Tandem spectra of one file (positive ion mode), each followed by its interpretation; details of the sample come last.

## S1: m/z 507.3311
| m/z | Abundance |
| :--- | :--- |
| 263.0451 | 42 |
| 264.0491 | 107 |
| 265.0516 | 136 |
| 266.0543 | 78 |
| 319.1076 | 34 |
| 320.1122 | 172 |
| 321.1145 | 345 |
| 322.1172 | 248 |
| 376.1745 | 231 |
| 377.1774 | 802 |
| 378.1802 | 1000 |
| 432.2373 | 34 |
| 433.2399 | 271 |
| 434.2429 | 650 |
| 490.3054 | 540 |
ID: No confident match or formula. Retention 5.9 min.

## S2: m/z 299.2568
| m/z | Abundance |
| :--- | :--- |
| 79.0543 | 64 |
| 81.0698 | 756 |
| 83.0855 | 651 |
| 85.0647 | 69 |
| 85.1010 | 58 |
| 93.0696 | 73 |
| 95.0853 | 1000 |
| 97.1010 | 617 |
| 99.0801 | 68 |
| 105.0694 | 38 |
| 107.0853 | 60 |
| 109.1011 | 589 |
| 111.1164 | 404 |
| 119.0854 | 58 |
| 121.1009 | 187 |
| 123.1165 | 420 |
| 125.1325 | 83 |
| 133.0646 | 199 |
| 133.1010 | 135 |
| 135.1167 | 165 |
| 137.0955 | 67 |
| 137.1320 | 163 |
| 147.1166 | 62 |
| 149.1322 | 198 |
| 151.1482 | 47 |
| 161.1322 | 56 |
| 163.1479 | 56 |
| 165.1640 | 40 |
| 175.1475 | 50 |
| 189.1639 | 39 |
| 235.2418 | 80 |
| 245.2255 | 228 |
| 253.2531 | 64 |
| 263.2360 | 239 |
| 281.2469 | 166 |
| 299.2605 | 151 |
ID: Ion formula C18H35O3+; adduct and structure open. Retention 5.7 min.

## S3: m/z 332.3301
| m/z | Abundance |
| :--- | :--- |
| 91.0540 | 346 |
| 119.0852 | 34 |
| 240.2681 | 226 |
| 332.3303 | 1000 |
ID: Assigned ions: 240.2681 C16H34N+, 119.0852 C9H11+, 91.0540 C7H7+. [M]+ of C23H42N: Benzyl-dimethyl-tetradecylammonium, CCCCCCCCCCCCCC[N+](C)(C)Cc1ccccc1, or an isomer much like it. Likely class: Benzene and substituted derivatives. Retention 5.6 min.
Chance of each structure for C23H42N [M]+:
  99% Benzyl-dimethyl-tetradecylammonium, CCCCCCCCCCCCCC[N+](C)(C)Cc1ccccc1
  1% none of these

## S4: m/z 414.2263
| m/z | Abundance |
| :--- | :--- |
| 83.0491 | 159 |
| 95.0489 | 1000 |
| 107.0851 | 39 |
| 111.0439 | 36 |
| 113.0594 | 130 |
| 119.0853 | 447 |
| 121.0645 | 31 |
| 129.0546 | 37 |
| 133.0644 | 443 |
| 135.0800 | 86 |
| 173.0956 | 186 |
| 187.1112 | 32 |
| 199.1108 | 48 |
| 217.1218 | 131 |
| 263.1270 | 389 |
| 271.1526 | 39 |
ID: Assigned ions: 119.0853 C9H11+, 95.0489 C6H7O+. Likely formula C24H28O5 ([M+NH4]+, ion C24H32NO5+). Retention 5.5 min.

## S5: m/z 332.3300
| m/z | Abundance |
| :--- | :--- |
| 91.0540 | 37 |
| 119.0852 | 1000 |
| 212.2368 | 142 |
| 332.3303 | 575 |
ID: Ion formula C23H42N+; adduct and structure open. Likely class: Benzene and substituted derivatives. Retention 5.5 min.

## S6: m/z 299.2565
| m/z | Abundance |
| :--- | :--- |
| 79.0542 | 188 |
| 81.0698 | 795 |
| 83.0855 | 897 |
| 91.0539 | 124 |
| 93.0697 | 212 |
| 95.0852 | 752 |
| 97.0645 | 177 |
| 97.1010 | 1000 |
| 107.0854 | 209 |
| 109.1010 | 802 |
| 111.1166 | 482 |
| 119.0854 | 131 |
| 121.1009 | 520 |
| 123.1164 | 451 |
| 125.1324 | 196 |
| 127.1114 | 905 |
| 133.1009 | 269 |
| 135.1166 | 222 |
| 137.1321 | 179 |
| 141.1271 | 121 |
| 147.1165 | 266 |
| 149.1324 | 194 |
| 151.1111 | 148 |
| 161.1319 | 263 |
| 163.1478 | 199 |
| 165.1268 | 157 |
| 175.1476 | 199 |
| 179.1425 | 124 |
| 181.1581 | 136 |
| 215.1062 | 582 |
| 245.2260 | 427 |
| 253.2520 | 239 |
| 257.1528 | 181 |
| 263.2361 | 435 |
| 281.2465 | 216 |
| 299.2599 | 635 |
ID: No confident match or formula. Retention 5.8 min.

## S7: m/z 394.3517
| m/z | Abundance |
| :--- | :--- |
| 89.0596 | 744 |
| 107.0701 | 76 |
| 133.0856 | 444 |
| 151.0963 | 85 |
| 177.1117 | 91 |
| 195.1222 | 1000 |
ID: Likely formula C21H44O5 ([M+NH4]+, ion C21H48NO5+). Likely class: Organooxygen compounds. Retention 6.1 min.
Chance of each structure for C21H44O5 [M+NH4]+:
  13% 2-[2-[2-(2-tridecoxyethoxy)ethoxy]ethoxy]ethanol, CCCCCCCCCCCCCOCCOCCOCCOCCO
  6% 2-[2-[2-(2-tridecan-7-yloxyethoxy)ethoxy]ethoxy]ethanol, CCCCCCC(CCCCCC)OCCOCCOCCOCCO
  4% CCCCCCCCCCCC(C)OCCOCCOCCOCCO (in silico)
  77% none of these

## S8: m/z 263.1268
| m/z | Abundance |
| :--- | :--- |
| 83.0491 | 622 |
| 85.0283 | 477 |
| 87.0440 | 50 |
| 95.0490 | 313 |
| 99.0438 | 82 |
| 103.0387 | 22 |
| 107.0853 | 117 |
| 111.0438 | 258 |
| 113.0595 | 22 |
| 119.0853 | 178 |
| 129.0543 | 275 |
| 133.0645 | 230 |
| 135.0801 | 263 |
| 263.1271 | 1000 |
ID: Fragments: 129.0543 C6H9O3+, 95.0490 C6H7O+, 85.0283 C4H5O2+, 83.0491 C5H7O+. Ion formula C15H19O4+; adduct and structure open. Retention 5.6 min.

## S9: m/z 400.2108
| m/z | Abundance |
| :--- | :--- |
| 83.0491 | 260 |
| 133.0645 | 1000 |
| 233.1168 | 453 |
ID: Likely formula C23H26O5 ([M+NH4]+, ion C23H30NO5+). Likely class: Benzene and substituted derivatives. Retention 5.5 min.

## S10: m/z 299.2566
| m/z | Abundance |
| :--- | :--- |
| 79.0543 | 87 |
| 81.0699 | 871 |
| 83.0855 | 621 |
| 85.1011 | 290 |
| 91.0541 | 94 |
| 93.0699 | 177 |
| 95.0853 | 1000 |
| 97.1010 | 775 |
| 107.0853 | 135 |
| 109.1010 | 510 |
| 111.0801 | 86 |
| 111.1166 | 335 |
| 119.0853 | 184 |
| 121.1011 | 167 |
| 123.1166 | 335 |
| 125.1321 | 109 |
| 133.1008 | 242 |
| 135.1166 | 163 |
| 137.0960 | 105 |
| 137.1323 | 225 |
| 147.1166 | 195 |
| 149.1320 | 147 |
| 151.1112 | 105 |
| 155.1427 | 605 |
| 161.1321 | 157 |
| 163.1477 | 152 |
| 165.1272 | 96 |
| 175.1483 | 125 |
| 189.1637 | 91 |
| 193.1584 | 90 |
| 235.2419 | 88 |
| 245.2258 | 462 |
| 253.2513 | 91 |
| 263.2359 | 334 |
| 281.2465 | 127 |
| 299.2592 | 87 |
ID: Ion formula C18H35O3+; adduct and structure open. Retention 5.9 min.

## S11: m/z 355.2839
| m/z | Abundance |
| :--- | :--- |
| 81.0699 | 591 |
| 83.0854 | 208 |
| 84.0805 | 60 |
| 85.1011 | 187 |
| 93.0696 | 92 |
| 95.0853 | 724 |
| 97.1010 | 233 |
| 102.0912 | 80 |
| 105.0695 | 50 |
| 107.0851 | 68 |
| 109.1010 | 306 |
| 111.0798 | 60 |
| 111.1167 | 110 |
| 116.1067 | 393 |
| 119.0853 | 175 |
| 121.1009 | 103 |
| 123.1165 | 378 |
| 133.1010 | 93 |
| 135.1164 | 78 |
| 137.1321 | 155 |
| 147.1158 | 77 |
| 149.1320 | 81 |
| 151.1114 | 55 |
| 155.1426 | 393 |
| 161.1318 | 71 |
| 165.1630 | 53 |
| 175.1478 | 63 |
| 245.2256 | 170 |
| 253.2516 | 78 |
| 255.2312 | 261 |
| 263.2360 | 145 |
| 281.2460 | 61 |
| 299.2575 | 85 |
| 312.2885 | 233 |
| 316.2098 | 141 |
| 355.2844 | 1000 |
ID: Main product ions: 155.1426 C10H19O+, 95.0853 C7H11+, 81.0699 C6H9+. Ion formula C21H39O4+; adduct and structure open. Retention 5.5 min.

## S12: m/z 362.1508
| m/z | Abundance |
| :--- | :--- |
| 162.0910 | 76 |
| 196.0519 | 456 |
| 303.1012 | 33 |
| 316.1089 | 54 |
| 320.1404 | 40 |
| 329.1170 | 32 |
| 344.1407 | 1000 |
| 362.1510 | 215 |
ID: Likely formula C20H24ClNO3 ([M+H]+, ion C20H25ClNO3+). Retention 5.4 min.

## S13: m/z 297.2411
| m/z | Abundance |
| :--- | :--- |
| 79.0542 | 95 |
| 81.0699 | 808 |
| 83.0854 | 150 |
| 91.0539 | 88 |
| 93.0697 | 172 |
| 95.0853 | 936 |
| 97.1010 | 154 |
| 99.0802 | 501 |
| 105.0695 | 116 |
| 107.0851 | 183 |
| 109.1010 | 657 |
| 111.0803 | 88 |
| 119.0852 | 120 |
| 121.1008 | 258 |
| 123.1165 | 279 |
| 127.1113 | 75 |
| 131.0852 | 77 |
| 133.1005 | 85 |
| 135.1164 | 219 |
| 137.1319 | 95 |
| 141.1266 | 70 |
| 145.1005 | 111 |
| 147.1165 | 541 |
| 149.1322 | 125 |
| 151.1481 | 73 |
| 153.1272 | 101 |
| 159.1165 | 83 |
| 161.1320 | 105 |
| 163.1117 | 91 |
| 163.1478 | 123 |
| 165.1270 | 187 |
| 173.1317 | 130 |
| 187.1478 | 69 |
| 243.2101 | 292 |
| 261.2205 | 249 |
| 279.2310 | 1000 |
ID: Ion formula C18H33O3+; adduct and structure open. Retention 5.5 min.

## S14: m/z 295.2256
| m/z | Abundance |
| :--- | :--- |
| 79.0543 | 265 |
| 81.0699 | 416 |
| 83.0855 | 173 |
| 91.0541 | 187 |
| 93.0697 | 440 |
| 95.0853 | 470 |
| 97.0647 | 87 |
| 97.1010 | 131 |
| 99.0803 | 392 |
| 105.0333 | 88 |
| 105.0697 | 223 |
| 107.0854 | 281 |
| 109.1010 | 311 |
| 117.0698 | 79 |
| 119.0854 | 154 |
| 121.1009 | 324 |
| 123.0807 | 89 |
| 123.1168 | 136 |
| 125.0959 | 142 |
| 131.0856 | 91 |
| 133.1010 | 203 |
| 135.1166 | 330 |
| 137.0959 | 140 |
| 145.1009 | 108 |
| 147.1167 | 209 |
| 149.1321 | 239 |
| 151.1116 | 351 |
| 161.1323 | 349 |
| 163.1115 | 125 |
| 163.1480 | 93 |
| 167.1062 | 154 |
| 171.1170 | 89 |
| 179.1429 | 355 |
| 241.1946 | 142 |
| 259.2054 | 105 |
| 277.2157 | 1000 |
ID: Fragments: 277.2157 C18H29O2+, 179.1429 C12H19O+, 99.0803 C6H11O+, 95.0853 C7H11+, 93.0697 C7H9+, 81.0699 C6H9+. Ion formula C18H31O3+; adduct and structure open. Retention 5.3 min.

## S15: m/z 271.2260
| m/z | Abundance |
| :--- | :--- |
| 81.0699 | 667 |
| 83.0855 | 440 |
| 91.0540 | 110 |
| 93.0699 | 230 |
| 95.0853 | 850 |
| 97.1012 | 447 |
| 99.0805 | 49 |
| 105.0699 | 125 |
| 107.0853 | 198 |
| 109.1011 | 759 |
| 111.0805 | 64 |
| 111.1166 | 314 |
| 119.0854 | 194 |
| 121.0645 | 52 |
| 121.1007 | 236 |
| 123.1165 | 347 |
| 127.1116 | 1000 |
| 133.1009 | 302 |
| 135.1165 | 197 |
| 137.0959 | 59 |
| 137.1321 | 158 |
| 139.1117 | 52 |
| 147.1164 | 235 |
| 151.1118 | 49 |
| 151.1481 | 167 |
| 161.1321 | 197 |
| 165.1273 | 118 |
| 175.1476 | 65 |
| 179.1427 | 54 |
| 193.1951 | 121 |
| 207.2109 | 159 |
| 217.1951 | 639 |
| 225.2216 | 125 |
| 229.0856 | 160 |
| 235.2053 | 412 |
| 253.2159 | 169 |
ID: Fragment formulas: 127.1116 C8H15O+, 109.1011 C8H13+, 95.0853 C7H11+, 81.0699 C6H9+. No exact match. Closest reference: 12-Hydroxy lauric acid, O=C(O)CCCCCCCCCCCO ([M+H]+ 217.1798), shifted by +54.0470 (+C4H6). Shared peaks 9, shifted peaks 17. Formula C16H30O3, [M+H]+. The scaffold is a hypothesis. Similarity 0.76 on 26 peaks. Retention 5.3 min.

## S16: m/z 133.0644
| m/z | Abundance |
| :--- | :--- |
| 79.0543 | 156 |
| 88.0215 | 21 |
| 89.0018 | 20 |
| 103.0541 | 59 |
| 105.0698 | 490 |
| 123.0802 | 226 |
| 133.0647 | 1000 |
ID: Ion formula C9H9O+; adduct and structure open. Likely class: Benzene and substituted derivatives. Retention 5.2 min.

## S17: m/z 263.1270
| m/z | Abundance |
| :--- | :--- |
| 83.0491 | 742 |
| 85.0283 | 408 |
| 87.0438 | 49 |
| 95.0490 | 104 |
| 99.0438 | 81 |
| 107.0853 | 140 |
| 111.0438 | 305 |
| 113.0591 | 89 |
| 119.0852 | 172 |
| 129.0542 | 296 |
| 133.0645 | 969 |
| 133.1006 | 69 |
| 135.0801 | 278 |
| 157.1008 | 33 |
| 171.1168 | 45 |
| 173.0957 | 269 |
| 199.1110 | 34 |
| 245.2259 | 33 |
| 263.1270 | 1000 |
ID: Peaks explained: 133.0645 C9H9O+, 83.0491 C5H7O+. Ion formula C15H19O4+; adduct and structure open. Retention 5.4 min.

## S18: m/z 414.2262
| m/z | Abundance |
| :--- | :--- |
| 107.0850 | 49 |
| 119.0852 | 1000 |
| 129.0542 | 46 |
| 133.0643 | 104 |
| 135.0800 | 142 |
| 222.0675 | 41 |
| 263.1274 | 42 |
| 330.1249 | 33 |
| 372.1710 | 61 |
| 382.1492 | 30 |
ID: Best ion formula, uncertain: C24H32NO5+. Retention 5.4 min.

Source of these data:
Organism or sample type: Homo sapiens
MS platform: Q Exactive
Preparation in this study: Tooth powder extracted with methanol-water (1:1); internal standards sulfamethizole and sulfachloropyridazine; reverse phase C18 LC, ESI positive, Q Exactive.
Clinical group: no disease reported
Extract: methanol-water (1:1)
Material: tooth powder
Method: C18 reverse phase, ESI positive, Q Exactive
Dataset: phase2 1000 teeth
Repository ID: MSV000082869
